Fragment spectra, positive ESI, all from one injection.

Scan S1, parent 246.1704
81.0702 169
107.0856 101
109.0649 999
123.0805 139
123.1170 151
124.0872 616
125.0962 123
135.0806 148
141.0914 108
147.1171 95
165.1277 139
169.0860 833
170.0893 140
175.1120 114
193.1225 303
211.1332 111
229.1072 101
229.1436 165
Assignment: C12H24NO4+; most likely C12H20O4 as [M+NH4]+. No structure assigned. Confidence 0.95. It comes off at 169 s.

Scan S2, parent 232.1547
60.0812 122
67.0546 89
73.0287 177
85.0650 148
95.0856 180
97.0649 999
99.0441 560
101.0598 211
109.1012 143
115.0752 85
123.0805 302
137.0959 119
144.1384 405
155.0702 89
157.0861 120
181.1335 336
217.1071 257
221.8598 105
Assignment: Composition C11H22NO4+; not identified further. Confidence 1.00. It comes off at 179 s.

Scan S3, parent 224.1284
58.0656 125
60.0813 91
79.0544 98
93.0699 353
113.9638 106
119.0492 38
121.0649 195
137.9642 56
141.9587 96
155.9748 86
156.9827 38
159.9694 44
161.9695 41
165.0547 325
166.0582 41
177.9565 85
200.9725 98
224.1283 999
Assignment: Composition C12H18NO3+; not identified further. Confidence 1.00. It comes off at 180 s.

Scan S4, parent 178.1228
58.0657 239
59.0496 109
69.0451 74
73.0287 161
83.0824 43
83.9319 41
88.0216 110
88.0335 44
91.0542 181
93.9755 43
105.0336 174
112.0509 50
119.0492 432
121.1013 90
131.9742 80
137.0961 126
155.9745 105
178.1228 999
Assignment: Composition C11H16NO+; not identified further. Confidence 1.00. It comes off at 180 s.
Ranked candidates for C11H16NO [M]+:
trimethyl(phenacyl)azanium, C[N+](C)(C)CC(=O)c1ccccc1: 0.33
not listed: 0.67

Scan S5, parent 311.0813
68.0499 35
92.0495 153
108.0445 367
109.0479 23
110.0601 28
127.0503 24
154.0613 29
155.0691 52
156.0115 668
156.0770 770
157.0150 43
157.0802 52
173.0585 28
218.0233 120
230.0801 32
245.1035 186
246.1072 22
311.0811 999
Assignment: Level 2: Sulfadimethoxine | C12H14N4O4S | [M+H]+ | COc1cc(NS(=O)(=O)c2ccc(N)cc2)nc(OC)n1 The isomer Sulfadoxine (COc1ncnc(NS(=O)(=O)c2ccc(N)cc2)c1OC) fits about as well. It comes off at 194 s.

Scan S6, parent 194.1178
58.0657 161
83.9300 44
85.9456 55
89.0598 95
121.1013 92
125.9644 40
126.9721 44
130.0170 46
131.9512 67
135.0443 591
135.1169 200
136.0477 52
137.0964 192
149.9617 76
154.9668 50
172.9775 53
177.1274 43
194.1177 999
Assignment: Composition C11H16NO2+; not identified further. Confidence 0.99. It comes off at 206 s.
Ranked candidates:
(3-carboxyphenyl)methyl-trimethylazanium, C[N+](C)(C)Cc1cccc(C(=O)O)c1 as [M]+: 0.22
(4-carboxyphenyl)methyl-trimethylazanium, C[N+](C)(C)Cc1ccc(C(=O)O)cc1 as [M]+: 0.17
1,3-Benzodioxolylbutanamine, CCC(N)Cc1ccc2c(c1)OCO2 as [M+H]+: 0.11
C[N+](C)(C)CC(=O)c1ccc(O)cc1 as [M]+ (in silico): 0.03
not listed: 0.47

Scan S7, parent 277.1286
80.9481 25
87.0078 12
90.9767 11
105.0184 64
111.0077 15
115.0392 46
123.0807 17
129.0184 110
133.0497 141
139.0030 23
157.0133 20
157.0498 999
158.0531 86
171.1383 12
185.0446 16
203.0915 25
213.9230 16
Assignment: C12H20O7, seen as [M+H]+. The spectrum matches Triethyl citrate, CCOC(=O)CC(O)(CC(=O)OCC)C(=O)OCC (MSI level 2). It comes off at 209 s.

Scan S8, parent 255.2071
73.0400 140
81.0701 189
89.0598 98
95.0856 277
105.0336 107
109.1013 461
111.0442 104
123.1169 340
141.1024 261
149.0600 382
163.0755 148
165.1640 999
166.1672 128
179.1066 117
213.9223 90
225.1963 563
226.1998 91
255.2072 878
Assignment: Composition C14H27N2O2+; not identified further. Confidence 0.95. It comes off at 212 s.

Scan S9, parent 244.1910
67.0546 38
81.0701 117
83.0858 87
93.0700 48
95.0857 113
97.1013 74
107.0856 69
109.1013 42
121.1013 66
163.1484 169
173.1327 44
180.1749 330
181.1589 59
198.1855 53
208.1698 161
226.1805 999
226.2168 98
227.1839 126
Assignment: C13H26NO3+; most likely C13H25NO3 as [M+H]+. No structure assigned. Confidence 0.97. It comes off at 218 s.
Ranked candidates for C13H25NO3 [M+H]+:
13-amino-13-oxotridecanoic acid, NC(=O)CCCCCCCCCCCC(=O)O (in silico): 0.21
not listed: 0.79

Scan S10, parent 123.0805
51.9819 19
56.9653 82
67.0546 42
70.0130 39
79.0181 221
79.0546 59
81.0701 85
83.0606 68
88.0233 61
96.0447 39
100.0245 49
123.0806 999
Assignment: C8H11O+; most likely C8H10O as [M+H]+. No structure assigned. Confidence 0.97. It comes off at 225 s.

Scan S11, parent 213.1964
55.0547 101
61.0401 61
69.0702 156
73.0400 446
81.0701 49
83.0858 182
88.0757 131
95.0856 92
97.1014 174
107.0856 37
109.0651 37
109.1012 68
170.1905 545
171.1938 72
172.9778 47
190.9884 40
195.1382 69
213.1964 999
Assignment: C12H25N2O+; most likely C12H24N2O as [M+H]+. No structure assigned. Confidence 0.92. It comes off at 226 s.
Ranked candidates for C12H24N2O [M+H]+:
C=CCCCCCCCCCNC(N)=O (in silico): 0.20
5-nonyl-4,5-dihydro-1,3-oxazol-2-amine, CCCCCCCCCC1CN=C(N)O1: 0.05
not listed: 0.75

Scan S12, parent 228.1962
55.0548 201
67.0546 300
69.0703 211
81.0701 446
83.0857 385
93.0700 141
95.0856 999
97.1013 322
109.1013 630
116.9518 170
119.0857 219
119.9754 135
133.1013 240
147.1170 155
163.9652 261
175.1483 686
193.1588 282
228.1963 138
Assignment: Composition C13H26NO2+; not identified further. Class: Fatty Acyls. Confidence 1.00. It comes off at 243 s.

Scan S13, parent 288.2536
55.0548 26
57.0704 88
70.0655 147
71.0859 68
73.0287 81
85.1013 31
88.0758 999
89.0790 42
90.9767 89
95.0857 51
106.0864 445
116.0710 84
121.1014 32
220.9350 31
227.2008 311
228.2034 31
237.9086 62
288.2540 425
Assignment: Tentative: Lauryl diethanolamide (C16H33NO3, [M+H]+), CCCCCCCCCCCC(=O)N(CCO)CCO, or a close isomer. Chain isomers are possible. It comes off at 252 s.

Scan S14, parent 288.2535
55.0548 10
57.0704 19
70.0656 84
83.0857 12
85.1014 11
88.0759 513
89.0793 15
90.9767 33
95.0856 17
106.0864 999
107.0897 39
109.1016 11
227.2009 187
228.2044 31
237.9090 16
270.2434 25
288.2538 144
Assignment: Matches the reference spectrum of Lauryl diethanolamide. Formula C16H33NO3, ion [M+H]+, structure CCCCCCCCCCCC(=O)N(CCO)CCO. The spectrum does not place double bonds or branches. It comes off at 277 s.

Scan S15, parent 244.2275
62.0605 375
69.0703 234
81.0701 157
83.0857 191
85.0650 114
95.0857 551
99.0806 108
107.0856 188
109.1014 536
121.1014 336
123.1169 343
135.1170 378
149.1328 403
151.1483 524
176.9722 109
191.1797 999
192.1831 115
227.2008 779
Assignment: Composition C14H30NO2+; not identified further. Confidence 1.00. It comes off at 282 s.

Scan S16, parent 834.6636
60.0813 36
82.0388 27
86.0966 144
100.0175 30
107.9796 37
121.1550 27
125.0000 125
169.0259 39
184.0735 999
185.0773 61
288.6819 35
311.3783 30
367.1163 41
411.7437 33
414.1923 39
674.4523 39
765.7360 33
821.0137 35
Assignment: No confident match or formula. It comes off at 287 s.

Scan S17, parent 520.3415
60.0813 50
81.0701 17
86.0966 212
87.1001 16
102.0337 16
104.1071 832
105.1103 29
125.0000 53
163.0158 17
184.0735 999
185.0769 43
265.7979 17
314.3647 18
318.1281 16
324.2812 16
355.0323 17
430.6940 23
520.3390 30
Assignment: Level 3: LPC 18:2 | C26H50NO7P | [M+H]+. It comes off at 294 s.

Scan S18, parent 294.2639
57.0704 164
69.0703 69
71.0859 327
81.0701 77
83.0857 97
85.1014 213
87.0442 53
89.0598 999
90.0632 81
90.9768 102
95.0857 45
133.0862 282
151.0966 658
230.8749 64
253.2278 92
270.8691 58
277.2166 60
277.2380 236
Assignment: C15H36NO4+; most likely C15H32O4 as [M+NH4]+. No structure assigned. Class: Organooxygen compounds. Confidence 0.97. It comes off at 294 s.
Ranked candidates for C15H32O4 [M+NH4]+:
2-[2-(2-nonoxyethoxy)ethoxy]ethanol, CCCCCCCCCOCCOCCOCCO: 0.49
2-[2-[2-(7-methyloctoxy)ethoxy]ethoxy]ethanol, CC(C)CCCCCCOCCOCCOCCO: 0.04
2-[2-[2-(6-methyloctoxy)ethoxy]ethoxy]ethanol, CCC(C)CCCCCOCCOCCOCCO: 0.04
not listed: 0.43

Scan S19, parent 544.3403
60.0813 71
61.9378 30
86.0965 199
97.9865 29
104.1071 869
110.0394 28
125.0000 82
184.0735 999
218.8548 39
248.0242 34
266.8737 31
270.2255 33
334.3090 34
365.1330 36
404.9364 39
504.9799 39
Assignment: lysophosphatidylcholine; LPC 20:4; C28H50NO7P; [M+H]+. It comes off at 296 s.

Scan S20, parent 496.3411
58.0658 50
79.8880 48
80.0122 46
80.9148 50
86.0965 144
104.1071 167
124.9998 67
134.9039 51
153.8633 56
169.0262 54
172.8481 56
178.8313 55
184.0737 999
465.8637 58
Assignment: [M+H]+ of LPC 16:0, C24H50NO7P (rule-based lipid annotation). It comes off at 300 s.

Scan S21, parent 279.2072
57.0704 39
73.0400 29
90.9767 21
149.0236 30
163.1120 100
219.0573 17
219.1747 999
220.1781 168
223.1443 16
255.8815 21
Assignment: C16H27N2O2+; most likely C16H26N2O2 as [M+H]+. No structure assigned. Class: Benzene and substituted derivatives. Confidence 0.98. It comes off at 302 s.
Ranked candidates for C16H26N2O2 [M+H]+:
(3,5-ditert-butyl-4-hydroxyphenyl)methylurea, CC(C)(C)c1cc(CNC(N)=O)cc(C(C)(C)C)c1O: 0.30
CN(Cc1cc(C(C)(C)C)c(O)c(C(C)(C)C)c1)N=O (in silico): 0.09
not listed: 0.61

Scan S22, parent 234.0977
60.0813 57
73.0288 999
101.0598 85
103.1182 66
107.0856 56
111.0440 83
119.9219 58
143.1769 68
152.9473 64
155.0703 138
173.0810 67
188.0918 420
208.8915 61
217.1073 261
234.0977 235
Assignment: Composition C9H16NO6+; not identified further. Confidence 0.99. It comes off at 303 s.
Ranked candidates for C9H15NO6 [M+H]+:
2-[bis(2-formyloxyethyl)amino]ethyl formate, O=COCCN(CCOC=O)CCOC=O: 0.42
3-[bis(2-formyloxyethyl)amino]propanoic acid, O=COCCN(CCOC=O)CCC(=O)O: 0.05
3-[bis(2-carboxyethyl)amino]propanoic acid, O=C(O)CCN(CCC(=O)O)CCC(=O)O: 0.04
not listed: 0.49

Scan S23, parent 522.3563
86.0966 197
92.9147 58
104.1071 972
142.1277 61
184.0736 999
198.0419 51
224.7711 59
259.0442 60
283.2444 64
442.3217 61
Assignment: Fragments are those of a lysophosphatidylcholine. Mass fits LPC 18:1, C26H52NO7P, as [M+H]+. It comes off at 312 s.

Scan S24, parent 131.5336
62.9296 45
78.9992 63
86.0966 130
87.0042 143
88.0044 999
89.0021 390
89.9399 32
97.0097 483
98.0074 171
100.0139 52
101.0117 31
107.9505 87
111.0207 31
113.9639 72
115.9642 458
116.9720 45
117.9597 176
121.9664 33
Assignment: Unknown. It comes off at 313 s.

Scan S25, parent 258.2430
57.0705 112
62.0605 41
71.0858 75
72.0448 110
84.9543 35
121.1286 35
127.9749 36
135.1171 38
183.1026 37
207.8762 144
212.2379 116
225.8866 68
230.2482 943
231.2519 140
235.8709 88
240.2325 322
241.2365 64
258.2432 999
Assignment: C15H32NO2+; most likely C15H31NO2 as [M+H]+. No structure assigned. Confidence 0.90. It comes off at 314 s.
Ranked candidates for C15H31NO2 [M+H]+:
CCCCCCCCCCCCN(C=O)CCO (in silico): 0.20
not listed: 0.80

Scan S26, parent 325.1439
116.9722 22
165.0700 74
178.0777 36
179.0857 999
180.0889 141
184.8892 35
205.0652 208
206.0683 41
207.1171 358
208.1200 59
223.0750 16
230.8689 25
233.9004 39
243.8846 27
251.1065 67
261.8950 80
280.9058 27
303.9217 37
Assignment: Composition C20H21O4+; not identified further. Confidence 1.00. It comes off at 317 s.

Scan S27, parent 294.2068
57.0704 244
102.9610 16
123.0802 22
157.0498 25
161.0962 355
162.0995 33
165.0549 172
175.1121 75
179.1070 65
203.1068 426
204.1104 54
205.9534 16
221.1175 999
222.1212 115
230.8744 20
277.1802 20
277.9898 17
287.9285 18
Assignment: Composition C17H28NO3+; not identified further. Confidence 1.00. It comes off at 322 s.

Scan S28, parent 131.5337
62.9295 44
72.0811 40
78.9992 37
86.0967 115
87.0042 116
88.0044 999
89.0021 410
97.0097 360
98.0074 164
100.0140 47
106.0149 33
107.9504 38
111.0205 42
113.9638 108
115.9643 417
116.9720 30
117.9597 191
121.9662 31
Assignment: Unknown. It comes off at 323 s.

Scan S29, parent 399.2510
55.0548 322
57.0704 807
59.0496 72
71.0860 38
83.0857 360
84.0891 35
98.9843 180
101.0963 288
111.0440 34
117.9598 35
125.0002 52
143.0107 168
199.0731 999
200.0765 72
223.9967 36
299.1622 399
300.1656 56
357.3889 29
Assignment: [M+H]+ of C18H39O7P: Tri(butoxyethyl)phosphate, CCCCOCCOP(=O)(OCCOCCCC)OCCOCCCC. Confidence 0.96. It comes off at 327 s.
Ranked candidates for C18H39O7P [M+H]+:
Tri(butoxyethyl)phosphate, CCCCOCCOP(=O)(OCCOCCCC)OCCOCCCC: 0.96
not listed: 0.04

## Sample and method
Acquired on: Q Exactive
Run type: blank
Method: C18 positive mode DDA Q Exactive
Dataset: Maternal Infant Mouse Antibiotics
Tags: antibiotics, milk
Repository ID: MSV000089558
